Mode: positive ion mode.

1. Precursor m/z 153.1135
85.0766 (I=120) C4H9N2+ loss of C3H4N2
95.0609 (I=163) C5H7N2+ loss of C2H6N2
109.0764 (I=37)
110.0717 (I=256) C5H8N3+ loss of C2H5N
111.0799 (I=153)
111.0920 (I=255) C6H11N2+ loss of CH2N2
112.0360 (I=134)
112.0872 (I=999) C5H10N3+ loss of C2H3N
113.9640 (I=32)
135.0794 (I=30)
136.0870 (I=221) C7H10N3+ loss of NH3
153.1134 (I=453) precursor
Composition C7H13N4+; not identified further. Estimated probability 1.00. Retention 482 s.

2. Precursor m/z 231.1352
83.0610 (I=83) C4H7N2+ loss of C7H8N4
95.0609 (I=107) C5H7N2+ loss of C6H8N4
98.0716 (I=77) C4H8N3+ loss of C7H7N3
107.0606 (I=102) C6H7N2+ loss of C5H8N4
108.0560 (I=128) C5H6N3+ loss of C6H9N3
109.0764 (I=104) C6H9N2+ loss of C5H6N4
110.0715 (I=233) C5H8N3+ loss of C6H7N3
111.0794 (I=130)
112.0875 (I=166) C5H10N3+ loss of C6H5N3
122.0716 (I=183) C6H8N3+ loss of C5H7N3
124.0871 (I=81) C6H10N3+ loss of C5H5N3
134.0713 (I=87) C7H8N3+ loss of C4H7N3
136.0867 (I=100) C7H10N3+ loss of C4H5N3
148.0868 (I=279) C8H10N3+ loss of C3H5N3
149.0824 (I=468) C7H9N4+ loss of C4H6N2
151.0980 (I=192) C7H11N4+ loss of C4H4N2
161.0823 (I=76) C8H9N4+ loss of C3H6N2
163.0979 (I=136) C8H11N4+ loss of C3H4N2
173.0821 (I=134) C9H9N4+ loss of C2H6N2
175.0977 (I=76) C9H11N4+ loss of C2H4N2
188.0923 (I=118)
189.1137 (I=201) C10H13N4+ loss of CH2N2
190.1088 (I=441) C9H12N5+ loss of C2H3N
191.1165 (I=250) C9H13N5+•
195.0434 (I=73)
204.1247 (I=112) C10H14N5+ loss of HCN
214.1091 (I=206) C11H12N5+ loss of NH3
231.1355 (I=999) precursor
Composition C11H15N6+; not identified further. This ion alone may not settle the call. Estimated probability 0.97. Retention 475 s.

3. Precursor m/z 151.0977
83.0609 (I=23)
96.0560 (I=21)
109.0764 (I=73) C6H9N2+ loss of CH2N2
110.0716 (I=294) C5H8N3+ loss of C2H3N
111.0793 (I=999)
124.0870 (I=78) C6H10N3+ loss of HCN
134.0712 (I=48) C7H8N3+ loss of NH3
151.0976 (I=872) precursor
Composition C7H11N4+; not identified further. Estimated probability 0.99. Retention 455 s.

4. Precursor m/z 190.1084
80.0501 (I=147) C5H6N+ loss of C4H6N4
81.0454 (I=82) C4H5N2+ loss of C5H7N3
83.0608 (I=53) C4H7N2+ loss of C5H5N3
95.0610 (I=61) C5H7N2+ loss of C4H5N3
107.0608 (I=115) C6H7N2+ loss of C3H5N3
108.0562 (I=180) C5H6N3+ loss of C4H6N2
110.0717 (I=140) C5H8N3+ loss of C4H4N2
111.0795 (I=103)
121.0763 (I=36)
122.0716 (I=204) C6H8N3+ loss of C3H4N2
123.0665 (I=32)
123.0791 (I=31)
124.0872 (I=122) C6H10N3+ loss of C3H2N2
132.0558 (I=42) C7H6N3+ loss of C2H6N2
134.0710 (I=37)
135.0663 (I=32)
136.0869 (I=52) C7H10N3+ loss of C2H2N2
146.0711 (I=33)
147.0665 (I=60) C7H7N4+ loss of C2H5N
148.0867 (I=227) C8H10N3+ loss of CH2N2
149.0229 (I=40)
149.0822 (I=999) C7H9N4+ loss of C2H3N
150.0901 (I=272) C7H10N4+•
161.0818 (I=34)
163.0978 (I=207) C8H11N4+ loss of HCN
167.0061 (I=35)
173.0822 (I=180) C9H9N4+ loss of NH3
190.1086 (I=721) precursor
Composition C9H12N5+; not identified further. Estimated probability 0.99. Retention 470 s.

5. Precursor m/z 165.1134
81.0453 (I=73) C4H5N2+ loss of C4H8N2
82.0657 (I=46) C5H8N+ loss of C3H5N3
83.0610 (I=223) C4H7N2+ loss of C4H6N2
85.0766 (I=83) C4H9N2+ loss of C4H4N2
85.9460 (I=117)
97.0765 (I=134) C5H9N2+ loss of C3H4N2
98.0717 (I=66) C4H8N3+ loss of C4H5N
103.9564 (I=84)
107.0608 (I=102) C6H7N2+ loss of C2H6N2
109.0764 (I=99) C6H9N2+ loss of C2H4N2
110.0716 (I=89) C5H8N3+ loss of C3H5N
111.0796 (I=126)
111.0919 (I=127) C6H11N2+ loss of C2H2N2
112.0874 (I=48) C5H10N3+ loss of C3H3N
113.9639 (I=73)
118.9433 (I=174)
121.0762 (I=65) C7H9N2+ loss of CH4N2
122.0715 (I=180) C6H8N3+ loss of C2H5N
123.0668 (I=88) C5H7N4+ loss of C3H6
123.0919 (I=149) C7H11N2+ loss of CH2N2
124.0871 (I=381) C6H10N3+ loss of C2H3N
125.0949 (I=191)
136.0869 (I=45) C7H10N3+ loss of CH3N
137.0822 (I=48) C6H9N4+ loss of C2H4
138.1025 (I=97) C7H12N3+ loss of HCN
142.9669 (I=53)
148.0868 (I=299) C8H10N3+ loss of NH3
165.1133 (I=999) precursor
Ion formula probably C8H13N4+. Estimated probability 0.84. Retention 484 s.

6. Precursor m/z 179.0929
83.0609 (I=22)
95.0609 (I=327) C5H7N2+ loss of C3H4N2O
96.0562 (I=27)
97.0765 (I=62) C5H9N2+ loss of C3H2N2O
109.0764 (I=24)
110.0716 (I=92) C5H8N3+ loss of C3H3NO
111.0751 (I=24)
111.0920 (I=100) C6H11N2+ loss of C2N2O
112.0359 (I=20)
112.0876 (I=47) C5H10N3+ loss of C3HNO
114.9593 (I=23)
120.0559 (I=65) C6H6N3+ loss of C2H5NO
121.0763 (I=40) C7H9N2+ loss of CH2N2O
136.0870 (I=128) C7H10N3+ loss of HNCO
137.0822 (I=999) C6H9N4+ loss of C2H2O
137.1059 (I=65)
138.0676 (I=22)
138.0871 (I=38)
138.1026 (I=256)
152.0817 (I=20)
155.9331 (I=22)
161.0823 (I=43) C8H9N4+ loss of H2O
162.1025 (I=90)
179.0930 (I=153) precursor
Composition C8H11N4O+; not identified further. Estimated probability 0.96. Retention 482 s.

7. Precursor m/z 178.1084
88.9690 (I=144)
90.9483 (I=282)
95.0609 (I=239) C5H7N2+ loss of C3H5N3
95.8993 (I=74)
96.0562 (I=113) C4H6N3+ loss of C4H6N2
109.0764 (I=107) C6H9N2+ loss of C2H3N3
110.0716 (I=522) C5H8N3+ loss of C3H4N2
111.0796 (I=92)
111.9686 (I=171)
112.0872 (I=103) C5H10N3+ loss of C3H2N2
113.9639 (I=649)
115.9432 (I=69)
120.0558 (I=84) C6H6N3+ loss of C2H6N2
128.9509 (I=660)
129.9789 (I=92)
131.9743 (I=271)
133.9536 (I=107)
136.0869 (I=768) C7H10N3+ loss of CH2N2
136.9253 (I=92)
137.0821 (I=842) C6H9N4+ loss of C2H3N
138.0898 (I=71)
146.9613 (I=311)
151.0974 (I=86) C7H11N4+ loss of HCN
153.9368 (I=107)
154.0972 (I=73)
154.9362 (I=272)
161.0819 (I=220) C8H9N4+ loss of NH3
178.1085 (I=999) precursor
Composition C8H12N5+; not identified further. Estimated probability 1.00. Retention 456 s.

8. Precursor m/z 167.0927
83.0610 (I=21)
84.9603 (I=49)
85.0766 (I=24)
109.0764 (I=93) C6H9N2+ loss of CH2N2O
110.0842 (I=29)
111.0920 (I=34)
112.0873 (I=26)
124.0872 (I=39)
125.0824 (I=999) C5H9N4+ loss of C2H2O
126.1027 (I=44)
150.1026 (I=147)
167.0928 (I=133) precursor
C7H11N4O+; most likely C7H10N4O as [M+H]+. No structure assigned. Likely class: Organonitrogen compounds. Estimated probability 0.93. Retention 472 s.
Ranked candidates for C7H10N4O [M+H]+: CC(=O)Nc1nc(C)nc(C)n1 (in silico) 6%; CC(=O)Nc1nnc(C)c(C)n1 (in silico) 5%; N-[6-(methylamino)pyrimidin-4-yl]acetamide, CNc1cc(NC(C)=O)ncn1 4%; none of these 85%

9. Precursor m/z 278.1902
84.0814 (I=78) C5H10N+ loss of C15H14
85.0765 (I=20)
91.0547 (I=262) C7H7+ loss of C13H17N
97.0763 (I=10)
105.0703 (I=232) C8H9+ loss of C12H15N
109.0761 (I=9)
110.0714 (I=28)
111.0919 (I=24)
112.0872 (I=29)
117.0701 (I=199) C9H9+ loss of C11H15N
126.1027 (I=18)
129.0699 (I=28) C10H9+ loss of C10H15N
148.0858 (I=10)
155.0854 (I=80) C12H11+ loss of C8H13N
178.0778 (I=24)
179.0856 (I=28) C14H11+ loss of C6H13N
191.0855 (I=125) C15H11+ loss of C5H13N
193.1022 (I=12)
194.1409 (I=13)
203.0841 (I=15)
204.0927 (I=14)
205.1012 (I=64) C16H13+ loss of C4H11N
207.1171 (I=9)
218.1091 (I=78) C17H14+•
233.1324 (I=420) C18H17+ loss of C2H7N
278.1902 (I=999) precursor
Composition C20H24N+; not identified further. Estimated probability 1.00. Retention 440 s.

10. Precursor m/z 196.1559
83.0610 (I=57) C4H7N2+ loss of C5H11N3
85.0766 (I=875) C4H9N2+ loss of C5H9N3
86.0605 (I=68)
87.0922 (I=57) C4H11N2+ loss of C5H7N3
95.0608 (I=57) C5H7N2+ loss of C4H11N3
97.0766 (I=150) C5H9N2+ loss of C4H9N3
109.0763 (I=126) C6H9N2+ loss of C3H9N3
110.0715 (I=170) C5H8N3+ loss of C4H10N2
111.0920 (I=399) C6H11N2+ loss of C3H7N3
112.0873 (I=999) C5H10N3+ loss of C4H8N2
113.1076 (I=316) C6H13N2+ loss of C3H5N3
113.9641 (I=96)
114.1030 (I=539) C5H12N3+ loss of C4H6N2
124.0871 (I=169) C6H10N3+ loss of C3H8N2
127.0982 (I=121) C5H11N4+ loss of C4H7N
131.9745 (I=88)
136.0868 (I=108) C7H10N3+ loss of C2H8N2
137.0821 (I=113) C6H9N4+ loss of C3H9N
137.1076 (I=121) C8H13N2+ loss of CH5N3
138.1026 (I=653) C7H12N3+ loss of C2H6N2
150.1025 (I=121) C8H12N3+ loss of CH6N2
153.1132 (I=188) C7H13N4+ loss of C2H5N
154.0978 (I=52)
154.1339 (I=97) C8H16N3+ loss of CH2N2
155.1290 (I=302) C7H15N4+ loss of C2H3N
179.0250 (I=52)
179.1290 (I=407) C9H15N4+ loss of NH3
196.1561 (I=731) precursor
Composition C9H18N5+; not identified further. Estimated probability 0.98. Retention 453 s.

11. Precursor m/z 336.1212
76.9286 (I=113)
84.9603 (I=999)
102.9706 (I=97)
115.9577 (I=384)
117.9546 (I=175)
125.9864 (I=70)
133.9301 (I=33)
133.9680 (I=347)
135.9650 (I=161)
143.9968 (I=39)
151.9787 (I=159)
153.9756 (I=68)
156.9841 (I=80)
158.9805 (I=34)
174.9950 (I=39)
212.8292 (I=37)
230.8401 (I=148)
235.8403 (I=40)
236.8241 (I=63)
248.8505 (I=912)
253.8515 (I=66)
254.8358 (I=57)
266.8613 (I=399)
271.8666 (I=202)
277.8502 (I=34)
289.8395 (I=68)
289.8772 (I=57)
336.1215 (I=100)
Unassigned. Retention 442 s.

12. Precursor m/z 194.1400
83.0609 (I=136) C4H7N2+ loss of C5H9N3
84.0561 (I=63) C3H6N3+ loss of C6H10N2
84.0813 (I=72) C5H10N+ loss of C4H6N4
85.0766 (I=276) C4H9N2+ loss of C5H7N3
95.0609 (I=166) C5H7N2+ loss of C4H9N3
97.0765 (I=100) C5H9N2+ loss of C4H7N3
98.0718 (I=65) C4H8N3+ loss of C5H8N2
109.0763 (I=177) C6H9N2+ loss of C3H7N3
110.0716 (I=465) C5H8N3+ loss of C4H8N2
111.0805 (I=98)
111.0920 (I=578) C6H11N2+ loss of C3H5N3
112.0873 (I=754) C5H10N3+ loss of C4H6N2
114.1030 (I=76) C5H12N3+ loss of C4H4N2
124.0872 (I=85) C6H10N3+ loss of C3H6N2
125.0822 (I=104) C5H9N4+ loss of C4H7N
126.1027 (I=79) C6H12N3+ loss of C3H4N2
135.0668 (I=99) C6H7N4+ loss of C3H9N
135.0919 (I=65) C8H11N2+ loss of CH5N3
136.0870 (I=704) C7H10N3+ loss of C2H6N2
138.1023 (I=62) C7H12N3+ loss of C2H4N2
150.1026 (I=105) C8H12N3+ loss of CH4N2
151.0975 (I=335) C7H11N4+ loss of C2H5N
152.0931 (I=128) C6H10N5+ loss of C3H6
152.1178 (I=200) C8H14N3+ loss of CH2N2
153.1135 (I=621) C7H13N4+ loss of C2H3N
167.1287 (I=87) C8H15N4+ loss of HCN
177.1133 (I=661)
194.1402 (I=999) precursor
Composition C9H16N5+; not identified further. Estimated probability 1.00. Retention 474 s.

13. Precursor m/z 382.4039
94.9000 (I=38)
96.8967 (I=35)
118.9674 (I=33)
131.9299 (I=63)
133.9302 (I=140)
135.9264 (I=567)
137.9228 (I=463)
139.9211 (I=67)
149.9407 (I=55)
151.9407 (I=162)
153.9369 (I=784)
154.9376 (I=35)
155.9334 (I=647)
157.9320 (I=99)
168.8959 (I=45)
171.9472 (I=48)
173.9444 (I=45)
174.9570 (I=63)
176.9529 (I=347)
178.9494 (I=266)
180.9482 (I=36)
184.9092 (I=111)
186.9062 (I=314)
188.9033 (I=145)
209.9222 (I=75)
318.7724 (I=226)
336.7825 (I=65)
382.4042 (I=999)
No confident match or formula. Retention 457 s.

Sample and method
Instrument: Q Exactive
Preparation in this study: PPL solid-phase extracts of seawater, native spray infusion with iron addition, Q Exactive mass spectrometer.
Sample metadata: run type: pooled QC; method: native spray with iron addition, Q Exactive
Study: CCE 2017 Functional Metabolomics (Native Spray - Iron Addition)
MassIVE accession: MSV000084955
